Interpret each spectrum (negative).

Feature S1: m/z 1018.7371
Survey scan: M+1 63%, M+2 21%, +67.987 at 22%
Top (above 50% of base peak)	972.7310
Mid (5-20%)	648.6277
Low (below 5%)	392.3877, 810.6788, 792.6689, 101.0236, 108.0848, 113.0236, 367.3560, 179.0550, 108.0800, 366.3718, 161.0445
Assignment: Composition C55H104NO15-; not identified further. Likely class: Sphingolipids. RT = 9.5 min CE 35.
Assigned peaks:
- 972.7310 C54H102NO13- (CH2O2 lost)
- 648.6277 C42H82NO3-
- 392.3877 C26H50NO-

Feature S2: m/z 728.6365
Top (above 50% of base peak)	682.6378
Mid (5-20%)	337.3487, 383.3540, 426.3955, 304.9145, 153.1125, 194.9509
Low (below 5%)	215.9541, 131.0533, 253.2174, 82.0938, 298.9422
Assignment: Composition C43H86NO7-; not identified further. Likely class: Sphingolipids. RT = 9.8 min CE 35.
Assigned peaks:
- 682.6378 C42H84NO5- (CH2O2 lost)
- 426.3955 C26H52NO3-
- 337.3487 C23H45O-
- 253.2174 C16H29O2-

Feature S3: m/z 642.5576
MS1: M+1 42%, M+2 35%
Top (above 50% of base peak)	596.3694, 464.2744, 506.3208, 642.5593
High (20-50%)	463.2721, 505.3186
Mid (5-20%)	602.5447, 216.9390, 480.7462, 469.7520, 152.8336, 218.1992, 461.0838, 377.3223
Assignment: No annotation. RT = 9.6 min CE 35.

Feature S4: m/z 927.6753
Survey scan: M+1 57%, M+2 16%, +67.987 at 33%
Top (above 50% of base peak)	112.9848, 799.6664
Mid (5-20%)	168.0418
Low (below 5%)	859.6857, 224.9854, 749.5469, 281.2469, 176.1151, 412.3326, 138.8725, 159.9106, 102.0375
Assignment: Composition C49H97N2NaO10P-; not identified further. Another ion of the same compound would help confirm this. RT = 9.6 min CE 35.
Assigned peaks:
- 112.9848 C2H2NaO4-

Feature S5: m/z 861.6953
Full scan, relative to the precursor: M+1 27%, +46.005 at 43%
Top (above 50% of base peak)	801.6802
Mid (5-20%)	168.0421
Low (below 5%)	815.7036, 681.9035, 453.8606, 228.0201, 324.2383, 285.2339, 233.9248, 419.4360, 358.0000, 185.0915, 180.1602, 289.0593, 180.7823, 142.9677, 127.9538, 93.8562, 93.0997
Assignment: [M+HCOO]- of SM 42:0;O2, C47H97N2O6P. RT = 9.8 min CE 35.
Assigned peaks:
- 801.6802 C46H94N2O6P- (C2H4O2 lost)
- 168.0421 C4H11NO4P-

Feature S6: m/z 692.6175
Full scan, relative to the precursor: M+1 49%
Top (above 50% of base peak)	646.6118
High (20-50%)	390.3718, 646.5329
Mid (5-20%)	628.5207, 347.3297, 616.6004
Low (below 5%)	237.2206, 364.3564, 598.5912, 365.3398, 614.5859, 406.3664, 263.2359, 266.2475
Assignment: Composition C43H82NO5-; not identified further. Likely class: Sphingolipids. RT = 9.8 min CE 35.
Assigned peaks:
- 646.6118 C42H80NO3- (CH2O2 lost)
- 616.6004 C41H78NO2- (C2H4O3 lost)
- 390.3718 C26H48NO-
- 347.3297 C24H43O-
- 237.2206 C16H29O-

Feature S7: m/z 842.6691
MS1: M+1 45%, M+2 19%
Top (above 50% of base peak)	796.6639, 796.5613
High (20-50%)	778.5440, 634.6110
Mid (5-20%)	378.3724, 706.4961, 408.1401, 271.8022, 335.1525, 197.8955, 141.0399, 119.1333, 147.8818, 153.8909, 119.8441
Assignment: Composition C48H92NO10-; not identified further. RT = 9.6 min CE 35.
Assigned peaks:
- 796.6639 C47H90NO8- (CH2O2 lost)
- 634.6110 C41H80NO3-
- 378.3724 C25H48NO-
- 141.0399 C3H9O6-

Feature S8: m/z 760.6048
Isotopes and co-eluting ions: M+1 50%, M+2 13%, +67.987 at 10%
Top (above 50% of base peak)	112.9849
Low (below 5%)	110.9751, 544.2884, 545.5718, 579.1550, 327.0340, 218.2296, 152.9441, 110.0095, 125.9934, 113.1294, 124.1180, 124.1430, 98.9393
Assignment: Composition C44H83NNaO7-; not identified further. Another ion of the same compound would help confirm this. RT = 9.8 min CE 35.
Assigned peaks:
- 112.9849 C2H2NaO4-

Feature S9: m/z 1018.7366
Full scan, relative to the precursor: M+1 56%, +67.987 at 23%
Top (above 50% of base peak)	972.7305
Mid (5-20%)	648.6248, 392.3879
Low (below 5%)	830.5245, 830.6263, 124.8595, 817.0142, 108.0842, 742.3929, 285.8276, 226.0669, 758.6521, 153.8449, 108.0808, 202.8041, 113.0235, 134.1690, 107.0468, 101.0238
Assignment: Composition C55H104NO15-; not identified further. Likely class: Sphingolipids. RT = 9.6 min CE 35.
Assigned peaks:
- 972.7305 C54H102NO13- (CH2O2 lost)
- 648.6248 C42H82NO3-
- 392.3879 C26H50NO-

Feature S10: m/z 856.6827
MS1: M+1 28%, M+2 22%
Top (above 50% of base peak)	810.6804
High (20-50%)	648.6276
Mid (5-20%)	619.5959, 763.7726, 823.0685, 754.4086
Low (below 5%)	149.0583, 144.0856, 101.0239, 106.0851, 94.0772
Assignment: Ion C49H94NO10-, likely [M+HCOO]- of C48H93NO8; structure open. Likely class: Sphingolipids. RT = 9.8 min CE 35.
Assigned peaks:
- 810.6804 C48H92NO8- (CH2O2 lost)
- 648.6276 C42H82NO3-
- 619.5959 C41H79O3-

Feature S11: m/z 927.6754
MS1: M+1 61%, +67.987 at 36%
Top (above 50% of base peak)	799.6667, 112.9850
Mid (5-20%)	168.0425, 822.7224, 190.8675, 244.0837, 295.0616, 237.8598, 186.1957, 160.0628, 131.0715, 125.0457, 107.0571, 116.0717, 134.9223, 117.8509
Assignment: Composition C49H97N2NaO10P-; not identified further. Another ion of the same compound would help confirm this. RT = 9.7 min CE 35.
Assigned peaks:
- 125.0457 C3H9O5-
- 116.0717 C5H10NO2-
- 112.9850 C2H2NaO4-
- 107.0571 C4H8N2Na-

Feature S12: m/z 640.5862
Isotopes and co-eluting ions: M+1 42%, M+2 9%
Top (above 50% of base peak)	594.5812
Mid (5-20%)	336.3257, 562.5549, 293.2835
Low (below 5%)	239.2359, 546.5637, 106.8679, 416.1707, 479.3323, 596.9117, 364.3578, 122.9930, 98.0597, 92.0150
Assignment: Composition C39H78NO5-; not identified further. Likely class: Sphingolipids. RT = 9.5 min CE 35.
Assigned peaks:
- 594.5812 C38H76NO3- (CH2O2 lost)
- 562.5549 C37H72NO2- (C2H6O3 lost)
- 546.5637 C37H72NO- (C2H6O4 lost)
- 336.3257 C22H42NO-
- 293.2835 C20H37O-
- 239.2359 C16H31O-

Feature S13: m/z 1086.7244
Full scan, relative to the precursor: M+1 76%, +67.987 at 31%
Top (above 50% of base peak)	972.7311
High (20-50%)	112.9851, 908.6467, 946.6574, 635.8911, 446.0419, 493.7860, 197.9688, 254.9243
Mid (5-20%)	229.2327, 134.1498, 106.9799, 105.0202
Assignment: Composition C56H105NNaO17-; not identified further. Another ion of the same compound would help confirm this. RT = 9.6 min CE 35.
Assigned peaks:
- 908.6467 C49H91NNaO12- (C7H14O5 lost)
- 254.9243 C2NaO13-
- 112.9851 C2H2NaO4-
- 105.0202 C3H5O4-

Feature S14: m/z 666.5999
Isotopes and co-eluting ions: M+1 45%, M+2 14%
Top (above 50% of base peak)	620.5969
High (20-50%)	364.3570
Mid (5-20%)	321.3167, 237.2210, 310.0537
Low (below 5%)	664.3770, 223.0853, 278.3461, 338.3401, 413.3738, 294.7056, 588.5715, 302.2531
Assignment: Composition C41H80NO5-; not identified further. Likely class: Sphingolipids. RT = 9.8 min CE 35.
Assigned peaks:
- 620.5969 C40H78NO3- (CH2O2 lost)
- 588.5715 C39H74NO2- (C2H6O3 lost)
- 364.3570 C24H46NO-
- 338.3401 C22H44NO-
- 321.3167 C22H41O-
- 237.2210 C16H29O-

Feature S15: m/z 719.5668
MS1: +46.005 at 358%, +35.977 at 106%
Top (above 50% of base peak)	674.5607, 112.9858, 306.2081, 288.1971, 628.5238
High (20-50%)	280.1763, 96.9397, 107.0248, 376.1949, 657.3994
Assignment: No annotation. RT = 9.7 min CE 35.

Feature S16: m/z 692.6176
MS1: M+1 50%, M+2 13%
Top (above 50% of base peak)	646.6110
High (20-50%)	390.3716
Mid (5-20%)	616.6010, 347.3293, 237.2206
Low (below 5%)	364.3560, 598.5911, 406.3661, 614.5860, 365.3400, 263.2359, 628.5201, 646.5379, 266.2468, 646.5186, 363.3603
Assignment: Composition C43H82NO5-; not identified further. Likely class: Sphingolipids. RT = 9.9 min CE 35.
Assigned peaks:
- 646.6110 C42H80NO3- (CH2O2 lost)
- 616.6010 C41H78NO2- (C2H4O3 lost)
- 598.5911 C41H76NO- (C2H6O4 lost)
- 390.3716 C26H48NO-
- 364.3560 C24H46NO-
- 347.3293 C24H43O-
- 237.2206 C16H29O-

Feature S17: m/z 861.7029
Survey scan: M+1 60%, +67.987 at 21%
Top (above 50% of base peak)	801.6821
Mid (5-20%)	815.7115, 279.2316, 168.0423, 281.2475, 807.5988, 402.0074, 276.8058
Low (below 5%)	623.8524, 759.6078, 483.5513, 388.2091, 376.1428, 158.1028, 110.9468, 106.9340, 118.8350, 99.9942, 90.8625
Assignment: Fragments are those of a sphingomyelin. Mass fits SM 42:0;O2, C47H97N2O6P, as [M+HCOO]-. Only the total of carbons and double bonds is known. RT = 9.9 min CE 35.
Assigned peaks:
- 801.6821 C46H94N2O6P- (C2H4O2 lost)
- 759.6078 C46H84N2O4P- (C2H14O4 lost)
- 281.2475 C18H33O2-
- 279.2316 C18H31O2-
- 168.0423 C4H11NO4P-

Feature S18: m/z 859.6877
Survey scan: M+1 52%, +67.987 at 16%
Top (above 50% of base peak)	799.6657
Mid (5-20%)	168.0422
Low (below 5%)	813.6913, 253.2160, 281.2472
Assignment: sphingomyelin; SM 42:1;O2; C47H95N2O6P; [M+HCOO]-. RT = 9.8 min CE 35.
Assigned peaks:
- 799.6657 C46H92N2O6P- (C2H4O2 lost)
- 168.0422 C4H11NO4P-

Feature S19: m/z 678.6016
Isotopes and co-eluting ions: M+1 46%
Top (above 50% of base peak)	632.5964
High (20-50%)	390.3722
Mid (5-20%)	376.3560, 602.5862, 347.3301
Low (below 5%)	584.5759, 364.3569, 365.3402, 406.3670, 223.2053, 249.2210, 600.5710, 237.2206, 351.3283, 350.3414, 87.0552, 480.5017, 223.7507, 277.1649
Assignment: Composition C42H80NO5-; not identified further. Likely class: Sphingolipids. RT = 9.6 min CE 35.
Assigned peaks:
- 632.5964 C41H78NO3- (CH2O2 lost)
- 602.5862 C40H76NO2- (C2H4O3 lost)
- 584.5759 C40H74NO- (C2H6O4 lost)
- 390.3722 C26H48NO-
- 376.3560 C25H46NO-
- 364.3569 C24H46NO-
- 347.3301 C24H43O-

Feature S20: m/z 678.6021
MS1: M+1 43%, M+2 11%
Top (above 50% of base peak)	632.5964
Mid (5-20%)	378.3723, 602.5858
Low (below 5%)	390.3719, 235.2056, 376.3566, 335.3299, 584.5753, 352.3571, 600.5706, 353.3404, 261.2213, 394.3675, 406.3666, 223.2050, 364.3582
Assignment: Composition C42H80NO5-; not identified further. RT = 9.6 min CE 35.
Assigned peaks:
- 632.5964 C41H78NO3- (CH2O2 lost)
- 602.5858 C40H76NO2- (C2H4O3 lost)
- 390.3719 C26H48NO-
- 378.3723 C25H48NO-
- 235.2056 C16H27O-

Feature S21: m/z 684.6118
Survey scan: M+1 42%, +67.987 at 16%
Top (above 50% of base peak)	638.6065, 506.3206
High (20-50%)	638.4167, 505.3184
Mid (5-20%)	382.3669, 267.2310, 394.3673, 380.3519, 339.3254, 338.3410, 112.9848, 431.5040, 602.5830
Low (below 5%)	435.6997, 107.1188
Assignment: Composition C41H82NO6-; not identified further. Likely class: Sphingolipids. RT = 9.6 min CE 35.
Assigned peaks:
- 638.6065 C40H80NO4- (CH2O2 lost)
- 602.5830 C40H76NO2- (CH6O4 lost)
- 394.3673 C25H48NO2-
- 382.3669 C24H48NO2-
- 380.3519 C24H46NO2-
- 339.3254 C22H43O2-
- 338.3410 C22H44NO-
- 267.2310 C17H31O2-

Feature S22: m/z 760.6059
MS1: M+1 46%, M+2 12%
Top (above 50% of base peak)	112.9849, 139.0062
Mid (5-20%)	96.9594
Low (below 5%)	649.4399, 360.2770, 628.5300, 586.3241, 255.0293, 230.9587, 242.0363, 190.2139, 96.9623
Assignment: Composition C44H83NNaO7-; not identified further. Another ion of the same compound would help confirm this. RT = 9.9 min CE 35.
Assigned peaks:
- 112.9849 C2H2NaO4-

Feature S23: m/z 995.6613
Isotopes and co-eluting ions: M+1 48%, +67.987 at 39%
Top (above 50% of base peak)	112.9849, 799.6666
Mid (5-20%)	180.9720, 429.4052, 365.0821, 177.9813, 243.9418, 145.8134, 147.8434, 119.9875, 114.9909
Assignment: No annotation. RT = 9.7 min CE 35.

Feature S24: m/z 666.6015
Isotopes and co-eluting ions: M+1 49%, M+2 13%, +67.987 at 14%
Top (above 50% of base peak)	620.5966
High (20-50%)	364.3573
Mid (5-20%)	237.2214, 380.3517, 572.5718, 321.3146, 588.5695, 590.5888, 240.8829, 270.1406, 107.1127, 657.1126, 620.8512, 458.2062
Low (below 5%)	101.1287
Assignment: Composition C41H80NO5-; not identified further. Likely class: Sphingolipids. RT = 9.8 min CE 35.
Assigned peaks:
- 620.5966 C40H78NO3- (CH2O2 lost)
- 590.5888 C39H76NO2- (C2H4O3 lost)
- 588.5695 C39H74NO2- (C2H6O3 lost)
- 572.5718 C39H74NO- (C2H6O4 lost)
- 380.3517 C24H46NO2-
- 364.3573 C24H46NO-
- 321.3146 C22H41O-
- 237.2214 C16H29O-

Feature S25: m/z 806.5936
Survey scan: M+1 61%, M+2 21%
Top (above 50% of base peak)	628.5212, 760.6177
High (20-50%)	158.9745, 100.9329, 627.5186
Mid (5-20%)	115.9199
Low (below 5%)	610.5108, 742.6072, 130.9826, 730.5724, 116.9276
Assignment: Not annotated. RT = 9.8 min CE 35.

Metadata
Sample origin: Homo sapiens
MS platform: Obitrap ID-X Tribrid
Sample metadata: clinical group: deceased body donor; method: HILIC, negative ESI, metabolomics; decomposition stage: Skeletonised; material: tibial bone; time: 872 days post-mortem
Project: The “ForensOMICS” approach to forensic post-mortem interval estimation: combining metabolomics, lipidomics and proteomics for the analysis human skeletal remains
